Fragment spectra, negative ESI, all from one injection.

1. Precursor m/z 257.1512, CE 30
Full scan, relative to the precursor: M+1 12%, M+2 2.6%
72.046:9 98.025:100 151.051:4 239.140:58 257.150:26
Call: Composition C12H21N2O4-; not identified further. Confidence 0.99. RT = 5.0 min.
Fragment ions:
257.150 C12H21N2O4- (precursor)
239.140 C12H19N2O3-
98.025 C4H4NO2-
72.046 C3H6NO-

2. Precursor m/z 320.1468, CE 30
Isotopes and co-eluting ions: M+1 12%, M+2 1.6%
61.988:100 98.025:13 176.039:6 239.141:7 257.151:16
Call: Ion formula probably C12H22N3O7-. Confidence 0.73. RT = 5.1 min.
Fragment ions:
98.025 C4H4NO2-

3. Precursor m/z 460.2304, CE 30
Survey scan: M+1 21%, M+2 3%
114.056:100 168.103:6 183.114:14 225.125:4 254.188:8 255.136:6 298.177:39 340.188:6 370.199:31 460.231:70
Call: Ion C20H34N3O9-, likely [M-H]- of C20H35N3O9; structure open. Confidence 0.99. RT = 5.1 min.
Candidates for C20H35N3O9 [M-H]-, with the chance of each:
CC(C)CC(NCC(=O)C(O)C(O)C(O)CO)C(=O)NC(C)C(=O)N1CCCC1C(=O)O (in silico) 0.04
CCC(C)C(NCC(=O)C(O)C(O)C(O)CO)C(=O)NC(C)C(=O)N1CCCC1C(=O)O (in silico) 0.04
CCC(C)C(NC(=O)C(C)NCC(=O)C(O)C(O)C(O)CO)C(=O)N1CCCC1C(=O)O (in silico) 0.04
CC(C)CC(NC(=O)C(C)NCC(=O)C(O)C(O)C(O)CO)C(=O)N1CCCC1C(=O)O (in silico) 0.03
not listed 0.85
Fragment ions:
460.231 C20H34N3O9- (precursor)
370.199 C17H28N3O6-
340.188 C16H26N3O5-
298.177 C14H24N3O4-
254.188 C13H24N3O2-
225.125 C11H17N2O3-
183.114 C9H15N2O2-
168.103 C9H14NO2-
114.056 C5H8NO2-

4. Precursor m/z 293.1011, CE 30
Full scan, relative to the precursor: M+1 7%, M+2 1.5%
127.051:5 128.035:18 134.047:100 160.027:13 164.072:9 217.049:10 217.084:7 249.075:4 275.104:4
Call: Ion C11H13N6O4-, likely [M-H]- of C11H14N6O4; structure open. Confidence 0.93. RT = 5.2 min.
Candidates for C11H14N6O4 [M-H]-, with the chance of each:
COC(=O)C(NC(=O)Nc1ncnc2nc[nH]c12)C(C)O (in silico) 0.22
not listed 0.78
Fragment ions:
249.075 C9H9N6O3-
217.084 C9H9N6O-
217.049 C10H7N3O3-•
134.047 C5H4N5-
128.035 C5H6NO3-
127.051 C5H7N2O2-

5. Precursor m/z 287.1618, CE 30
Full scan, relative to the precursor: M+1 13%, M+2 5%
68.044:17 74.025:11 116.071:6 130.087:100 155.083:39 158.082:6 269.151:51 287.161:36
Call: Ion C13H23N2O5-, likely [M-H]- of C13H24N2O5; structure open. Confidence 0.98. RT = 5.2 min.
Fragment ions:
287.161 C13H23N2O5- (precursor)
269.151 C13H21N2O4-
158.082 C7H12NO3-
155.083 C7H11N2O2-
130.087 C6H12NO2-
116.071 C5H10NO2-
74.025 C2H4NO2-

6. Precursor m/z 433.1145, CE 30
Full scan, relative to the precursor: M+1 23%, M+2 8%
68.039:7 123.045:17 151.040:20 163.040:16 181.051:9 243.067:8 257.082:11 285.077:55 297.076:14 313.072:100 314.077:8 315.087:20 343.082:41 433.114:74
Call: Ion C21H21O10-, likely [M-H]- of C21H22O10; structure open. Confidence 0.98. RT = 5.2 min.
Fragment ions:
433.114 C21H21O10- (precursor)
343.082 C18H15O7-
315.087 C17H15O6-
313.072 C17H13O6-
297.076 C17H13O5-
285.077 C16H13O5-
257.082 C15H13O4-
243.067 C14H11O4-
181.051 C9H9O4-
163.040 C9H7O3-
151.040 C8H7O3-
123.045 C7H7O2-

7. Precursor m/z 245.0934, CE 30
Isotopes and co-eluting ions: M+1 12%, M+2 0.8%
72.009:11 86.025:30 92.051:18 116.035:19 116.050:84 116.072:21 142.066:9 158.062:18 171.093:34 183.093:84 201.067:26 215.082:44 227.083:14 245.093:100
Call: Ion C13H13N2O3-, likely [M-H]- of C13H14N2O3; structure open. Confidence 0.97. RT = 5.2 min.
Candidates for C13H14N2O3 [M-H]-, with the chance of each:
O=C(O)C1Cc2c([nH]c3ccccc23)C(CO)N1 0.38
O=C(O)C(Cc1c[nH]c2ccccc12)N=CCO 0.06
not listed 0.56
Fragment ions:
245.093 C13H13N2O3- (precursor)
215.082 C12H11N2O2-
201.067 C11H9N2O2-
183.093 C12H11N2-
171.093 C11H11N2-
158.062 C10H8NO-
142.066 C10H8N-
116.050 C8H6N-
116.035 C4H6NO3-
92.051 C6H6N-
86.025 C3H4NO2-
72.009 C2H2NO2-

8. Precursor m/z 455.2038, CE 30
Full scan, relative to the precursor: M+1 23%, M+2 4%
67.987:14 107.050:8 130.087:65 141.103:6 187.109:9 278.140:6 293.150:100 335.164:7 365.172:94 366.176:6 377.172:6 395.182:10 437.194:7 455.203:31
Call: Composition C21H31N2O9-; not identified further. Confidence 1.00. RT = 5.4 min.
Fragment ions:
455.203 C21H31N2O9- (precursor)
437.194 C21H29N2O8-
395.182 C19H27N2O7-
377.172 C19H25N2O6-
365.172 C18H25N2O6-
293.150 C15H21N2O4-
278.140 C15H20NO4-
187.109 C8H15N2O3-
141.103 C7H13N2O-
130.087 C6H12NO2-
107.050 C7H7O-

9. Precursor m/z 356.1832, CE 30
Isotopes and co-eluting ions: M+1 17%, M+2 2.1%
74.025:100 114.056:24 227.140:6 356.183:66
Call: Ion C16H26N3O6-, likely [M-H]- of C16H27N3O6; structure open. Confidence 0.98. RT = 5.5 min.
Fragment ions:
356.183 C16H26N3O6- (precursor)
227.140 C11H19N2O3-
114.056 C5H8NO2-
74.025 C2H4NO2-

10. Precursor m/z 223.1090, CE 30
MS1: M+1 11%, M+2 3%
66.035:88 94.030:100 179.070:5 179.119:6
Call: Ion C11H15N2O3-, likely [M-H]- of C11H16N2O3; structure open. Confidence 0.98. RT = 5.5 min.
Candidates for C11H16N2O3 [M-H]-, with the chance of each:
2-amino-6-(2-formylpyrrol-1-yl)hexanoic acid, NC(CCCCn1cccc1C=O)C(=O)O 0.11
not listed 0.89
Fragment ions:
179.119 C10H15N2O-
94.030 C5H4NO-
66.035 C4H4N-

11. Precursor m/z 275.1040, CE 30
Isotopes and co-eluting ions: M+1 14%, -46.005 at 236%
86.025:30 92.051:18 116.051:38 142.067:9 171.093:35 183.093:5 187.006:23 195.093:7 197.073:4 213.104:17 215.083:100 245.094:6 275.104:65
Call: Ion formula probably C14H15N2O4-. Confidence 0.78. RT = 5.5 min.
Fragment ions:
275.104 C14H15N2O4- (precursor)
245.094 C13H13N2O3-
215.083 C12H11N2O2-
213.104 C13H13N2O-
195.093 C13H11N2-
183.093 C12H11N2-
171.093 C11H11N2-
142.067 C10H8N-
116.051 C8H6N-
92.051 C6H6N-
86.025 C3H4NO2-

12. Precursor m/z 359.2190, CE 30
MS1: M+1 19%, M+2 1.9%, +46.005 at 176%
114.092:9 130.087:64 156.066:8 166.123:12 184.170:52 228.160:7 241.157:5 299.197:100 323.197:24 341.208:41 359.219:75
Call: Composition C17H31N2O6-; not identified further. Confidence 0.99. RT = 5.7 min.
Fragment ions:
359.219 C17H31N2O6- (precursor)
341.208 C17H29N2O5-
323.197 C17H27N2O4-
299.197 C15H27N2O4-
241.157 C12H21N2O3-
228.160 C12H22NO3-
184.170 C11H22NO-
166.123 C10H16NO-
156.066 C7H10NO3-
130.087 C6H12NO2-
114.092 C6H12NO-

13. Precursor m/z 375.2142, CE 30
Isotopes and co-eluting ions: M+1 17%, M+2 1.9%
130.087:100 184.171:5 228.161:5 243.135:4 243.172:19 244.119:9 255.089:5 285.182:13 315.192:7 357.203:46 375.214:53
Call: Ion C17H31N2O7-, likely [M-H]- of C17H32N2O7; structure open. Likely class: Carboxylic acids and derivatives. Confidence 0.98. RT = 5.8 min.
Fragment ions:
375.214 C17H31N2O7- (precursor)
357.203 C17H29N2O6-
315.192 C15H27N2O5-
285.182 C14H25N2O4-
244.119 C11H18NO5-
243.172 C12H23N2O3-
243.135 C11H19N2O4-
228.161 C12H22NO3-
184.171 C11H22NO-
130.087 C6H12NO2-

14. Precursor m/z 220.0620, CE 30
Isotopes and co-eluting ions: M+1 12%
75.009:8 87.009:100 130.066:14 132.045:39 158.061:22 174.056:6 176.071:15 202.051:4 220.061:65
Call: Composition C11H10NO4-; not identified further. Confidence 0.99. RT = 5.8 min.
Fragment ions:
220.061 C11H10NO4- (precursor)
202.051 C11H8NO3-
176.071 C10H10NO2-
174.056 C10H8NO2-
158.061 C10H8NO-
132.045 C8H6NO-
130.066 C9H8N-
87.009 C3H3O3-
75.009 C2H3O3-

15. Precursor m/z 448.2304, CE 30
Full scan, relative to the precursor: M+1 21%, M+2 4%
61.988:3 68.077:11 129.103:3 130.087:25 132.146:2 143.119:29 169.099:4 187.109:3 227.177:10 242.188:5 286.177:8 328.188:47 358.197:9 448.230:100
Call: Ion C19H34N3O9-, likely [M-H]- of C19H35N3O9; structure open. Confidence 0.95. RT = 5.9 min.
Fragment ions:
448.230 C19H34N3O9- (precursor)
358.197 C16H28N3O6-
328.188 C15H26N3O5-
286.177 C13H24N3O4-
227.177 C12H23N2O2-
187.109 C8H15N2O3-
169.099 C8H13N2O2-
143.119 C7H15N2O-
130.087 C6H12NO2-
129.103 C6H13N2O-

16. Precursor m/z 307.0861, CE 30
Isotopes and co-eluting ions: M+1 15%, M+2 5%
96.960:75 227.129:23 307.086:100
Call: Ion C12H19O7S-, likely [M-H]- of C12H20O7S; structure open. Confidence 0.97. RT = 5.9 min.
Candidates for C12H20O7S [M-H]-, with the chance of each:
11-sulfooxy-9,10-dihydrojasmonic acid, CC(CCCC1C(=O)CCC1CC(=O)O)OS(=O)(=O)O 0.12
12-sulfooxy-9,10-dihydrojasmonic acid, O=C(O)CC1CCC(=O)C1CCCCCOS(=O)(=O)O 0.06
not listed 0.82
Fragment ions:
307.086 C12H19O7S- (precursor)
227.129 C12H19O4-
96.960 HO4S-

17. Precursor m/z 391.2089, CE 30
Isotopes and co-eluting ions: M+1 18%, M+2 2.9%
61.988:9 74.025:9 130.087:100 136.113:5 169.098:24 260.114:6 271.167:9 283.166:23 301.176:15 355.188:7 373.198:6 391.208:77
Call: Ion C17H31N2O8-, likely [M-H]- of C17H32N2O8; structure open. Confidence 0.97. RT = 6.0 min.
Candidates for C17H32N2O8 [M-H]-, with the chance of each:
CC(C)CC(NC(=O)C(NC1(CO)OC(CO)C(O)C1O)C(C)C)C(=O)O 0.07
CCC(C)C(NC1(CO)OCC(O)C(O)C1O)C(=O)NC(C(=O)O)C(C)C 0.04
not listed 0.89
Fragment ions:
391.208 C17H31N2O8- (precursor)
373.198 C17H29N2O7-
355.188 C17H27N2O6-
301.176 C14H25N2O5-
283.166 C14H23N2O4-
271.167 C13H23N2O4-
260.114 C11H18NO6-
169.098 C8H13N2O2-
136.113 C9H14N-
130.087 C6H12NO2-
74.025 C2H4NO2-

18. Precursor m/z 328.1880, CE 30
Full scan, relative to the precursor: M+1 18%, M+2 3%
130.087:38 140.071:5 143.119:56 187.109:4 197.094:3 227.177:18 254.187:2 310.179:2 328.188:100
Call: Ion C15H26N3O5-, likely [M-H]- of C15H27N3O5; structure open. Confidence 0.99. RT = 6.0 min.
Fragment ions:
328.188 C15H26N3O5- (precursor)
254.187 C13H24N3O2-
227.177 C12H23N2O2-
197.094 C9H13N2O3-
187.109 C8H15N2O3-
143.119 C7H15N2O-
140.071 C7H10NO2-
130.087 C6H12NO2-

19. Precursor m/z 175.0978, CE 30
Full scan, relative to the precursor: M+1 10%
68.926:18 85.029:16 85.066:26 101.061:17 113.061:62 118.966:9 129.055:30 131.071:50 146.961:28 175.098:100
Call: Composition C8H15O4-; not identified further. Confidence 1.00. RT = 6.0 min.
Fragment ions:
175.098 C8H15O4- (precursor)
131.071 C6H11O3-
129.055 C6H9O3-
113.061 C6H9O2-
101.061 C5H9O2-
85.066 C5H9O-
85.029 C4H5O2-

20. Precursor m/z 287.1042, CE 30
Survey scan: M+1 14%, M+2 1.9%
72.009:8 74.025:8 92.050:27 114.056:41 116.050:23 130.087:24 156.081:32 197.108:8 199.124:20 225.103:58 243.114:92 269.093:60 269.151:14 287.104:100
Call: Ion C15H15N2O4-, likely [M-H]- of C15H16N2O4; structure open. Confidence 0.99. RT = 6.1 min.
Candidates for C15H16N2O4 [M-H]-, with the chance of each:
O=C(O)CCC1NC(C(=O)O)Cc2c1[nH]c1ccccc21 0.35
CC1(CC(=O)O)NC(C(=O)O)Cc2c1[nH]c1ccccc21 (in silico) 0.03
not listed 0.62
Fragment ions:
287.104 C15H15N2O4- (precursor)
269.093 C15H13N2O3-
243.114 C14H15N2O2-
225.103 C14H13N2O-
199.124 C13H15N2-
197.108 C13H13N2-
156.081 C11H10N-
116.050 C8H6N-
114.056 C5H8NO2-
92.050 C6H6N-
74.025 C2H4NO2-
72.009 C2H2NO2-

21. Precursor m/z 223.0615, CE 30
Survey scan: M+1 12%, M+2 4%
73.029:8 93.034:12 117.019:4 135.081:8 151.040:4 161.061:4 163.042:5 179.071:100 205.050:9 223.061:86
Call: Ion C11H11O5-, likely [M-H]- of C11H12O5; structure open. Confidence 1.00. RT = 6.1 min.
Candidates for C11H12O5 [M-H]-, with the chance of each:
2-[(4-hydroxyphenyl)methyl]butanedioic acid, O=C(O)CC(Cc1ccc(O)cc1)C(=O)O (in silico) 0.21
2-(4-hydroxyphenyl)pentanedioic acid, O=C(O)CCC(C(=O)O)c1ccc(O)cc1 0.04
Trinexapac, O=C1CC(C(=O)O)CC(=O)C1=C(O)C1CC1 0.03
not listed 0.72
Fragment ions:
223.061 C11H11O5- (precursor)
205.050 C11H9O4-
179.071 C10H11O3-
161.061 C10H9O2-
151.040 C8H7O3-
135.081 C9H11O-
117.019 C4H5O4-
93.034 C6H5O-
73.029 C3H5O2-

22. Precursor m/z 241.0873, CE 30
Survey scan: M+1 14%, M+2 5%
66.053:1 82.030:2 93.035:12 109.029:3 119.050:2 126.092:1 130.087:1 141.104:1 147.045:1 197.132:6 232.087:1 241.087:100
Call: Ion C15H13O3-, likely [M-H]- of C15H14O3; structure open. Confidence 0.94. RT = 6.1 min.
Candidates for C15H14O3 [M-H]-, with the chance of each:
7,4'-Dihydroxyflavan, Oc1ccc(C2CCc3ccc(O)cc3O2)cc1 0.30
Fenoprofen, CC(C(=O)O)c1cccc(Oc2ccccc2)c1 0.08
2-(4-hydroxyphenyl)-3,4-dihydro-2H-chromen-6-ol, Oc1ccc(C2CCc3cc(O)ccc3O2)cc1 0.04
not listed 0.58
Fragment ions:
241.087 C15H13O3- (precursor)
147.045 C9H7O2-
119.050 C8H7O-
109.029 C6H5O2-
93.035 C6H5O-

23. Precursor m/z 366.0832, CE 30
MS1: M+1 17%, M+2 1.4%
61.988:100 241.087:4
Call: Ion formula probably C16H16NO9-. Confidence 0.83. RT = 6.3 min.
Fragment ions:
241.087 C15H13O3-

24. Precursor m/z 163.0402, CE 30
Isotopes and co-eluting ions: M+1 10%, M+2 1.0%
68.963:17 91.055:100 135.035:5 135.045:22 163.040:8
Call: Ion C9H7O3-, likely [M-H]- of C9H8O3; structure open. Confidence 0.98. RT = 6.3 min.
Candidates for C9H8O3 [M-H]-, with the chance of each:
Phenylpyruvic acid, O=C(O)C(=O)Cc1ccccc1 0.30
7-hydroxy-6-methyl-3H-2-benzofuran-1-one, Cc1ccc2c(c1O)C(=O)OC2 (in silico) 0.03
not listed 0.67
Fragment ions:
163.040 C9H7O3- (precursor)
135.045 C8H7O2-
91.055 C7H7-

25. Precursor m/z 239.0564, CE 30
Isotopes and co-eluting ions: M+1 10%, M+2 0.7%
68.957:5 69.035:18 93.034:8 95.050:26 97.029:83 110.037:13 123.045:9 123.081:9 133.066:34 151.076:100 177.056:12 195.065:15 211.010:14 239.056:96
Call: Ion C11H11O6-, likely [M-H]- of C11H12O6; structure open. Confidence 0.98. RT = 6.3 min.
Fragment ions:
239.056 C11H11O6- (precursor)
195.065 C10H11O4-
177.056 C10H9O3-
151.076 C9H11O2-
133.066 C9H9O-
123.081 C8H11O-
123.045 C7H7O2-
110.037 C6H6O2-•
97.029 C5H5O2-
95.050 C6H7O-
93.034 C6H5O-
69.035 C4H5O-

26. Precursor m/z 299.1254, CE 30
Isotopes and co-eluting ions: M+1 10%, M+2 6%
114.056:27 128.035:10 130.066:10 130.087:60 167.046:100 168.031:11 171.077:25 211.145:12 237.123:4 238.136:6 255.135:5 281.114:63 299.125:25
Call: Ion C13H19N2O6-, likely [M-H]- of C13H20N2O6; structure open. Confidence 0.96. RT = 6.3 min.
Fragment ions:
299.125 C13H19N2O6- (precursor)
281.114 C13H17N2O5-
255.135 C12H19N2O4-
237.123 C12H17N2O3-
211.145 C11H19N2O2-
171.077 C7H11N2O3-
168.031 C7H6NO4-
167.046 C7H7N2O3-
130.087 C6H12NO2-
130.066 C9H8N-
128.035 C5H6NO3-
114.056 C5H8NO2-

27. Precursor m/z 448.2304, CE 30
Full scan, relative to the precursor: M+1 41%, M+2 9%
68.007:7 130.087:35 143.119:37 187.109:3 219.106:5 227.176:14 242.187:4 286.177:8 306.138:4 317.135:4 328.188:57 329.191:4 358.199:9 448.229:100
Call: Ion C19H34N3O9-, likely [M-H]- of C19H35N3O9; structure open. Likely class: Carboxylic acids and derivatives. Confidence 0.94. RT = 6.3 min.
Fragment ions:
448.229 C19H34N3O9- (precursor)
358.199 C16H28N3O6-
328.188 C15H26N3O5-
317.135 C13H21N2O7-
286.177 C13H24N3O4-
242.187 C12H24N3O2-
227.176 C12H23N2O2-
187.109 C8H15N2O3-
143.119 C7H15N2O-
130.087 C6H12NO2-

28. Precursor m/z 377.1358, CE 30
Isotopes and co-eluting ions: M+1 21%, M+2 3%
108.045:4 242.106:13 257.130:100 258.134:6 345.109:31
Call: Ion formula probably C18H21N2O7-. Confidence 0.66. RT = 6.3 min.
Fragment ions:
345.109 C17H17N2O6-
257.130 C15H17N2O2-
242.106 C14H14N2O2-•
108.045 C6H6NO-

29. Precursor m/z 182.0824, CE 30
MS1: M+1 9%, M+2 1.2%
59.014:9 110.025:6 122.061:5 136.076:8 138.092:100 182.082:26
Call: Composition C9H12NO3-; not identified further. Confidence 1.00. RT = 6.4 min.
Fragment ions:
182.082 C9H12NO3- (precursor)
138.092 C8H12NO-
136.076 C8H10NO-
122.061 C7H8NO-
110.025 C5H4NO2-
59.014 C2H3O2-

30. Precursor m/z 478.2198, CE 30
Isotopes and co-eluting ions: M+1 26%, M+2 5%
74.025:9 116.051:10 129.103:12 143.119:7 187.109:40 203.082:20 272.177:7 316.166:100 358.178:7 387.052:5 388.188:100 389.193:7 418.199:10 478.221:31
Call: Ion C23H32N3O8-, likely [M-H]- of C23H33N3O8; structure open. Confidence 0.98. RT = 6.4 min.
Fragment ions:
478.221 C23H32N3O8- (precursor)
388.188 C20H26N3O5-
316.166 C17H22N3O3-
272.177 C16H22N3O-
203.082 C11H11N2O2-
187.109 C8H15N2O3-
143.119 C7H15N2O-
129.103 C6H13N2O-
116.051 C8H6N-
74.025 C2H4NO2-

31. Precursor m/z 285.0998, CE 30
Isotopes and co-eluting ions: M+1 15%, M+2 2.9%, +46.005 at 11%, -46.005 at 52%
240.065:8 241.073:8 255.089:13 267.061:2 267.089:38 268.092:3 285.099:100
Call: Composition C14H13N4O3-; not identified further. Confidence 0.99. RT = 6.5 min.
Fragment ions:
285.099 C14H13N4O3- (precursor)
267.089 C14H11N4O2-
255.089 C13H11N4O2-
241.073 C12H9N4O2-
240.065 C12H8N4O2-•

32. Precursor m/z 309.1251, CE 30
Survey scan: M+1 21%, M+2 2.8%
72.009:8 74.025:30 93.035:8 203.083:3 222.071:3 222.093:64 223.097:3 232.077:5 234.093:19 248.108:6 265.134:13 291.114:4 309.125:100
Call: Composition C18H17N2O3-; not identified further. Confidence 1.00. RT = 6.5 min.
Fragment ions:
309.125 C18H17N2O3- (precursor)
291.114 C18H15N2O2-
265.134 C17H17N2O-
248.108 C17H14NO-
234.093 C16H12NO-
232.077 C16H10NO-
222.093 C15H12NO-
203.083 C11H11N2O2-
93.035 C6H5O-
74.025 C2H4NO2-
72.009 C2H2NO2-

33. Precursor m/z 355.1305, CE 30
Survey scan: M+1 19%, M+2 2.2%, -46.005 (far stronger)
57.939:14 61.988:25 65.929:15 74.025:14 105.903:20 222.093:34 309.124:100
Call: Composition C19H19N2O5-; not identified further. Confidence 0.97. RT = 6.6 min.
Fragment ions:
309.124 C18H17N2O3-
74.025 C2H4NO2-

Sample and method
Mass spectrometer: Thermo Scientific Q Exactive Plus
MassIVE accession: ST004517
